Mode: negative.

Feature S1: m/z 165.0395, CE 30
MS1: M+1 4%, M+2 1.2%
57.0329 32 C3H5O-
59.0123 54 C2H3O2-
72.9914 29 C2HO3- (loss of C3H8O3)
75.0073 531 C2H3O3- (loss of C3H6O3)
85.0278 22 C4H5O2- (loss of CH4O4)
87.0071 33 C3H3O3- (loss of C2H6O3)
89.0226 28 C3H5O3- (loss of C2H4O3)
99.0072 30 C4H3O3- (loss of CH6O3)
101.0229 12
129.0181 143 C5H5O4- (loss of 2 H2O)
147.0288 112 C5H7O5- (loss of H2O)
165.0395 999 precursor
Assignment: Ion formula C5H9O6-; adduct and structure open. Likely class: Organooxygen compounds. Estimated probability 1.00. Retention 83 s.

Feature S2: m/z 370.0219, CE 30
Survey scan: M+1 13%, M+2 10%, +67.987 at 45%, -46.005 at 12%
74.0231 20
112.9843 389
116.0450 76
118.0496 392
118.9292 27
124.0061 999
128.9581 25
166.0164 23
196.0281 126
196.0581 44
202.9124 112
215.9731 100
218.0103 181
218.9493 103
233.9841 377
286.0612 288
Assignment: No annotation. Retention 91 s.

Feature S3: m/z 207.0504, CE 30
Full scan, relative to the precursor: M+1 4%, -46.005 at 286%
58.0415 30
59.0121 163 C2H3O2-
71.0121 59 C3H3O2-
73.0279 489 C3H5O2-
74.0232 439
89.0226 81 C3H5O3-
101.0226 40 C4H5O3-
103.0380 39
117.0287 77
124.0066 359
128.0338 45
133.0494 95 C5H9O4- (loss of C2H2O3)
148.0057 62
161.0446 999 C6H9O5- (loss of CH2O2)
164.0557 604
Assignment: Ion formula C7H11O7-; adduct and structure open. Estimated probability 0.97. Retention 100 s.

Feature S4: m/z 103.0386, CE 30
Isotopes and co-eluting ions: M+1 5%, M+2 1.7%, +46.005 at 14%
57.0330 138 C3H5O- (loss of CH2O2)
59.0123 999 C2H3O2- (loss of C2H4O)
72.0075 163
73.0279 51 C3H5O2- (loss of CH2O)
74.0232 198
85.0279 47 C4H5O2- (loss of H2O)
103.0386 286 precursor
Assignment: Ion formula C4H7O3-; adduct and structure open. May be an in-source fragment. Estimated probability 1.00. Retention 106 s.

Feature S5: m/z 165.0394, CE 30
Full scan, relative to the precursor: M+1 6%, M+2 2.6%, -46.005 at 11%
57.0330 24 C3H5O-
59.0123 50 C2H3O2-
71.0123 20
72.0074 12
72.9915 60 C2HO3- (loss of C3H8O3)
75.0072 574 C2H3O3- (loss of C3H6O3)
83.0123 12
85.0277 25 C4H5O2- (loss of CH4O4)
87.0074 23 C3H3O3- (loss of C2H6O3)
89.0229 46 C3H5O3- (loss of C2H4O3)
96.9680 34
101.0230 20
111.0074 25 C5H3O3- (loss of 3 H2O)
117.0180 17
121.0283 24
129.0181 152 C5H5O4- (loss of 2 H2O)
147.0288 166 C5H7O5- (loss of H2O)
147.0438 40
165.0397 999 precursor
Assignment: Ion formula C5H9O6-; adduct and structure open. Likely class: Organooxygen compounds. Estimated probability 1.00. Retention 106 s.

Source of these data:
Species: Mus musculus
Acquired on: Thermo Q Exactive Orbitrap
Sample metadata: material: kidney; strain: C57BL/6; method: negative mode; treatment: unilateral ischemia-reperfusion (UIR); time: day 21 after surgery; surgery: UIR
Data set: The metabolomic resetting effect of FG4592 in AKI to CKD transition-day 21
